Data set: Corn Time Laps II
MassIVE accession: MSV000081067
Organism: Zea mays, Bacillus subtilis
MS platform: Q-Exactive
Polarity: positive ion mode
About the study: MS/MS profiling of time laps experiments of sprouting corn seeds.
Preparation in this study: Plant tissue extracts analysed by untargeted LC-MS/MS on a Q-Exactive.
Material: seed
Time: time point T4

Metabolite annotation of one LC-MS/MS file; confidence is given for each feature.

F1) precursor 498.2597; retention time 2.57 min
m/z 117.0334|3, 145.0283|27 C9H5O2+, 177.0545|100 C10H9O3+ feruloyl acylium, 233.1284|6, 234.1123|65 C13H16NO3+, 248.1279|4, 251.1387|6, 304.2011|8, 305.1851|13 C17H25N2O3+, 322.2120|49 C17H28N3O3+, 498.2594|42 C27H36N3O6+ precursor.
Assignment: [M+H]+, C27H35N3O6, COc1cc(C=CC(=O)NCCCCNCCCNC(=O)C=Cc2ccc(O)c(OC)c2)ccc1O, Di-feruloyl-spermidine [level 2]

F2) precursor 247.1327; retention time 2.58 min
m/z 79.0544|11 C6H7+, 81.0700|7 C6H9+, 91.0542|11 C7H7+, 95.0855|10 C7H11+, 105.0699|13 C8H9+, 107.0855|24 C8H11+, 117.0699|15 C9H9+, 119.0856|8 C9H11+, 124.0871|8, 129.0699|14 C10H9+, 131.0854|19 C10H11+, 135.0440|9 C8H7O2+, 143.0855|17 C11H11+, 145.1012|16 C11H13+, 155.0857|9 C12H11+ (loss of C3H8O3), 157.1014|18 C12H13+ (loss of C3H6O3), 159.1170|9 C12H15+ (loss of C3H4O3), 168.0934|9 C13H12+•, 173.0963|12 C12H13O+ (loss of C3H6O2), 173.1324|16 C13H17+ (loss of C2H2O3), 183.1169|24 C14H15+ (loss of CH2O2 + H2O), 187.1117|8 C13H15O+ (loss of C2H4O2), 191.1065|33 C12H15O2+ (loss of C3H4O), 201.1275|18 C14H17O+ (loss of CH2O2), 203.1069|13 C13H15O2+ (loss of C2H4O), 219.1379|12 C14H19O2+ (loss of CO), 229.1224|29 C15H17O2+ (loss of H2O), 247.1328|100 C15H19O3+ precursor.
Assignment: Ion formula C15H19O3+; adduct and structure open.

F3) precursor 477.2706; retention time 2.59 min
m/z 86.0965|11 C5H12N+, 101.0709|8 C4H9N2O+, 116.0706|69 C5H10NO2+, 120.0807|67 C8H10N+, 142.1227|4 C8H16NO+, 143.1176|3, 187.1441|100 C9H19N2O2+, 215.1391|61 C10H19N2O3+, 263.1387|74 C14H19N2O3+, 317.1861|4 C18H25N2O3+, 362.2075|12 C19H28N3O4+.
Assignment: Likely formula C24H36N4O6 ([M+H]+, ion C24H37N4O6+). Class: Polypeptides.
Possible structures for C24H36N4O6 [M+H]+ (probability): CCC(C)C(NC(=O)C(N)C(C)O)C(=O)NC(Cc1ccccc1)C(=O)N1CCCC1C(=O)O (in silico), p=19%; CC(C)CC(NC(=O)C(N)C(C)O)C(=O)NC(Cc1ccccc1)C(=O)N1CCCC1C(=O)O (in silico), p=3%; none of these, p=78%

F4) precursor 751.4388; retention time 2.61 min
m/z 86.0965|7 C5H12N+, 120.0807|3, 166.0863|5 C9H12NO2+, 183.1492|18 C10H19N2O+, 211.1441|21 C11H19N2O2+, 263.1387|100 C14H19N2O3+, 376.2231|89 C20H30N3O4+.
Assignment: Ion formula C40H59N6O8+; adduct and structure open.

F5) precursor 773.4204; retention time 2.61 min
m/z 188.0681|14 C9H11NNaO2+, 233.1259|7 C11H18N2NaO2+, 251.1363|16 C11H20N2NaO3+, 285.1206|3, 398.2050|100.
Assignment: Ion formula C40H58N6NaO8+; adduct and structure open.

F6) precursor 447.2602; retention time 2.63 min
m/z 86.0965|28 C5H12N+, 116.0706|65 C5H10NO2+, 120.0808|100 C8H10N+, 141.1022|4, 157.1337|44 C8H17N2O+, 169.0975|3, 185.1285|33 C9H17N2O2+, 191.1178|8 C11H15N2O+, 219.1124|9 C12H15N2O2+, 229.1543|4, 263.1388|51 C14H19N2O3+, 287.1752|8 C17H23N2O2+, 332.1972|8 C18H26N3O3+.
Assignment: Likely formula C23H34N4O5 ([M+H]+, ion C23H35N4O5+).

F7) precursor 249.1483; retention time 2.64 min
m/z 79.0544|2 C6H7+, 91.0542|3 C7H7+, 105.0699|2 C8H9+, 107.0855|1, 109.1012|3 C8H13+, 117.0698|2 C9H9+, 119.0854|2 C9H11+, 129.0700|1, 131.0855|7 C10H11+, 135.0441|1, 143.0857|1, 145.1012|2 C11H13+, 157.1012|1, 159.0805|4 C11H11O+ (loss of C4H10O2), 177.0910|37 C11H13O2+ (loss of C4H8O), 185.1323|2 C14H17+ (loss of CH2O2 + H2O), 213.1270|2 C15H17O+ (loss of 2 H2O), 231.1379|11 C15H19O2+ (loss of H2O), 249.1484|100 C15H21O3+ precursor.
Assignment: Ion formula C15H21O3+; adduct and structure open. May be an in-source fragment.

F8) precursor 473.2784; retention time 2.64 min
m/z 86.0965|43 C5H12N+, 98.0600|17 C5H8NO+, 116.0706|4 C5H10NO2+, 120.0806|6 C8H10N+, 126.0550|16 C6H8NO2+, 183.1492|88 C10H19N2O+, 195.1125|5 C10H15N2O2+, 211.1442|72 C11H19N2O2+, 213.1234|5 C10H17N2O3+, 217.1370|9, 229.1542|8 C11H21N2O3+, 245.1312|6, 263.1388|100 C14H19N2O3+, 308.1959|3, 360.1920|83 C19H26N3O4+, 473.2840|9.
Assignment: Likely formula C25H36N4O5 ([M+H]+, ion C25H37N4O5+).
Possible structures for C25H36N4O5 [M+H]+ (probability): CCC(C)C(N)C(=O)N1CCCC1C(=O)N1CCCC1C(=O)NC(Cc1ccccc1)C(=O)O (in silico), p=10%; CC(C)CC(N)C(=O)N1CCCC1C(=O)N1CCCC1C(=O)NC(Cc1ccccc1)C(=O)O (in silico), p=8%; none of these, p=82%

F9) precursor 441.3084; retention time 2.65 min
m/z 86.0965|100 C5H12N+, 98.0600|9 C5H8NO+, 116.0705|38 C5H10NO2+, 120.0808|23 C8H10N+, 126.0550|5 C6H8NO2+, 145.0280|4 C9H5O2+, 165.1027|5 C9H13N2O+, 169.1335|41 C9H17N2O+, 177.0546|19 C10H9O3+, 183.1492|93 C10H19N2O+, 185.1648|55 C10H21N2O+, 197.1286|26 C10H17N2O2+, 211.1440|89 C11H19N2O2+, 213.1599|63 C11H21N2O2+, 229.1546|38 C11H21N2O3+, 231.1702|22 C11H23N2O3+, 265.1548|4 C14H21N2O3+, 276.1343|5, 310.2117|13 C16H28N3O3+, 324.2285|11 C17H30N3O3+, 326.2435|12 C17H32N3O3+, 328.2228|58 C16H30N3O4+, 424.1679|4, 441.3062|52 C22H41N4O5+ precursor.
Assignment: Likely formula C22H40N4O5 ([M+H]+, ion C22H41N4O5+).

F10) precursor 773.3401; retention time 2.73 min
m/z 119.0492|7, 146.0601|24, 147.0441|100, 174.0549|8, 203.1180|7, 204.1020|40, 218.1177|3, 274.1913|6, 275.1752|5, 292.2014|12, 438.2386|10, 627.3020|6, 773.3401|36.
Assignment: No confident match or formula.

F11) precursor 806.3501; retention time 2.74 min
m/z 91.0541|3, 117.0335|3, 119.0491|9 C8H7O+, 145.0285|22 C9H5O2+, 147.0441|100 C9H7O2+, 175.0390|11 C10H7O3+, 177.0547|81 C10H9O3+, 203.1179|12 C12H15N2O+, 204.1020|69 C12H14NO2+, 207.0653|39 C11H11O4+, 218.1177|4 C13H16NO2+, 221.1287|4, 234.1126|4 C13H16NO3+, 274.1909|11 C16H24N3O+, 275.1752|8 C16H23N2O2+, 292.2014|19 C16H26N3O2+, 322.2116|5 C17H28N3O3+, 438.2388|5 C25H32N3O4+, 468.2493|14 C26H34N3O5+, 660.3133|7 C33H46N3O11+, 806.3501|55 C42H52N3O13+ precursor.
Assignment: Likely formula C42H51N3O13 ([M+H]+, ion C42H52N3O13+).

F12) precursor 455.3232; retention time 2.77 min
m/z 86.0965|100 C5H12N+, 91.0542|4 C7H7+, 116.0706|45 C5H10NO2+, 120.0808|17 C8H10N+, 140.0682|14, 146.1172|6 C7H16NO2+, 164.1066|5 C10H14NO+, 171.0804|9 C12H11O+, 177.0549|3, 198.0913|20 C13H12NO+, 199.1804|73 C11H23N2O+, 211.1050|3, 224.1280|13 C12H18NO3+, 227.1755|85 C12H23N2O2+, 228.1017|5 C14H14NO2+, 229.1546|70 C11H21N2O3+, 230.1175|4, 246.1129|3, 264.1223|7, 272.1499|4 C13H22NO5+, 293.1858|6 C16H25N2O3+, 308.1582|7, 311.1750|10, 340.2591|10 C18H34N3O3+, 371.1967|76, 401.2070|9, 419.2175|20.
Assignment: Likely formula C23H42N4O5 ([M+H]+, ion C23H43N4O5+).

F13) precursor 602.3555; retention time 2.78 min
m/z 86.0965|47 C5H12N+, 98.0600|23 C5H8NO+, 126.0548|25 C6H8NO2+, 136.0757|37 C8H10NO+, 162.0547|3, 177.0542|13 C10H9O3+, 183.1492|84 C10H19N2O+, 195.1127|10 C10H15N2O2+, 211.1442|70 C11H19N2O2+, 233.1284|64 C13H17N2O2+, 261.1232|38 C14H17N2O3+, 279.1327|11, 295.1648|25 C15H23N2O4+, 308.1940|9, 358.1771|6 C19H24N3O4+, 376.1872|10 C19H26N3O5+, 392.2182|49 C20H30N3O5+, 443.2642|5 C24H35N4O4+, 471.2610|7 C25H35N4O5+, 489.2708|100 C25H37N4O6+, 602.3598|31 C31H48N5O7+ precursor.
Assignment: Likely formula C31H47N5O7 ([M+H]+, ion C31H48N5O7+).

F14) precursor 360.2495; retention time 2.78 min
m/z 84.0444|3, 86.0965|34 C5H12N+, 101.0710|13 C4H9N2O+, 131.0491|6 C9H7O+, 142.1226|5 C8H16NO+, 143.1178|5 C7H15N2O+, 146.1175|25 C7H16NO2+, 177.0550|3, 187.1442|100 C9H19N2O2+, 215.1393|23 C10H19N2O3+, 229.1224|7.
Assignment: Likely formula C17H33N3O5 ([M+H]+, ion C17H34N3O5+). Class: Polypeptides.

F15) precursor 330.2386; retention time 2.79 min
m/z 86.0965|100 C5H12N+, 146.1176|56 C7H16NO2+, 157.1337|75 C8H17N2O+, 185.1285|22 C9H17N2O2+, 259.2014|4.
Assignment: Likely formula C16H31N3O4 ([M+H]+, ion C16H32N3O4+).

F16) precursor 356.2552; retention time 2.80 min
m/z 84.0445|11 C4H6NO+, 86.0965|100 C5H12N+, 129.0659|4, 132.1019|54 C6H14NO2+, 141.0657|4, 146.1176|11 C7H16NO2+, 183.1492|22 C10H19N2O+, 197.1285|31 C10H17N2O2+, 211.1442|20 C11H19N2O2+, 225.1242|3, 243.1702|100 C12H23N2O3+, 356.2544|17 C18H34N3O4+ precursor.
Assignment: Likely formula C18H33N3O4 ([M+H]+, ion C18H34N3O4+).

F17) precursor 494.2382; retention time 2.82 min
m/z 93.0335|11 C6H5O+, 106.0412|7, 121.0647|12 C8H9O+, 125.0597|6 C7H9O2+, 149.0597|36 C9H9O2+, 153.0909|13 C9H13O2+, 177.0546|31 C10H9O3+, 181.0859|30 C10H13O3+, 191.0700|4 C11H11O3+, 192.0781|3, 209.0808|100 C11H13O4+.
Assignment: Likely formula C25H32O9 ([M+NH4]+, ion C25H36NO9+).
Possible structures for C25H32O9 [M+NH4]+ (probability): COc1cc(C(OC(C)=O)C(C)Oc2c(OC)cc(C=CCO)cc2OC)cc(OC)c1OC, p=12%; none of these, p=88%

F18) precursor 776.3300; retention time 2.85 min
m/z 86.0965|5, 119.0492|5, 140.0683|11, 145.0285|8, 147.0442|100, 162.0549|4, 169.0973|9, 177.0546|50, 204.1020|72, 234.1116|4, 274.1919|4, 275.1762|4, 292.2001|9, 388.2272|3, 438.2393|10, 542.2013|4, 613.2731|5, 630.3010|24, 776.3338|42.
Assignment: Unassigned.

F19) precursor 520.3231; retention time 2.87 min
m/z 86.0965|68 C5H12N+, 120.0810|11 C8H10N+, 146.1177|10 C7H16NO2+, 150.0917|26 C9H12NO+, 164.1070|32 C10H14NO+, 177.0546|9 C10H9O3+, 180.1022|9 C10H14NO2+, 194.1173|19 C11H16NO2+, 198.1125|30 C10H16NO3+, 207.0654|9 C11H11O4+, 212.1277|15 C11H18NO3+, 216.1236|14 C10H18NO4+, 230.1387|62 C11H20NO4+, 242.1490|21 C11H20N3O3+, 248.1487|9 C11H22NO5+, 263.1751|100 C15H23N2O2+, 291.1698|64, 293.1849|34, 303.1703|14, 311.1956|29 C16H27N2O4+, 321.1799|18, 323.1962|9, 329.2064|10 C16H29N2O5+, 339.1922|9, 373.1790|20, 436.2809|61 C23H38N3O5+ (loss of CH8O4), 448.2803|16 C24H38N3O5+ (loss of H8O4), 466.2909|34 C24H40N3O6+ (loss of 3 H2O).
Assignment: Ion formula C24H46N3O9+; adduct and structure open. Another ion of the same compound would help confirm this.

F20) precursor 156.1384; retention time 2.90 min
m/z 85.0648|100 C5H9O+ (loss of C4H9N), 110.0712|41, 112.9655|7.
Assignment: Ion formula C9H18NO+; adduct and structure open.

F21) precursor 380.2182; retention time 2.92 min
m/z 86.0965|27 C5H12N+, 87.0554|12 C3H7N2O+, 120.0808|36 C8H10N+, 144.0808|6 C10H10N+, 146.1175|35 C7H16NO2+, 162.0913|13 C10H12NO+, 207.1128|100 C11H15N2O2+, 235.1078|15 C12H15N2O3+, 293.1854|3.
Assignment: Likely formula C19H29N3O5 ([M+H]+, ion C19H30N3O5+).
Possible structures for C19H29N3O5 [M+H]+ (probability): COC(=O)C(CC(C)C)NC(=O)C(Cc1ccccc1)NC(=O)C(N)CO (in silico), p=14%; CCC(C)C(NC(=O)C(Cc1ccccc1)NC(=O)C(N)CO)C(=O)OC (in silico), p=9%; none of these, p=77%

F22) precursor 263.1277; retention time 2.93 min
m/z 79.0544|22 C6H7+, 81.0702|10 C6H9+, 83.0857|10 C6H11+, 91.0542|34 C7H7+, 93.0699|46 C7H9+, 95.0490|8 C6H7O+, 95.0855|11 C7H11+, 105.0333|8 C7H5O+, 105.0698|13 C8H9+, 107.0490|11 C7H7O+, 109.0647|15 C7H9O+, 111.0804|35 C7H11O+, 123.0440|14 C7H7O2+, 125.0598|27 C7H9O2+, 127.0753|40 C7H11O2+, 133.0647|11 C9H9O+, 135.0804|10 C9H11O+, 137.0596|22 C8H9O2+, 139.0753|100 C8H11O2+, 157.1008|12 C12H13+, 158.0812|8, 161.0601|11 C10H9O2+, 171.1169|15 C13H15+ (loss of C2H4O4), 179.0701|10 C10H11O3+ (loss of C5H8O), 199.1121|15 C14H15O+ (loss of CH2O2 + H2O), 217.1224|57 C14H17O2+ (loss of CH2O2), 245.1170|31 C15H17O3+ (loss of H2O), 263.1272|46 C15H19O4+ precursor.
Assignment: Ion formula C15H19O4+; adduct and structure open.
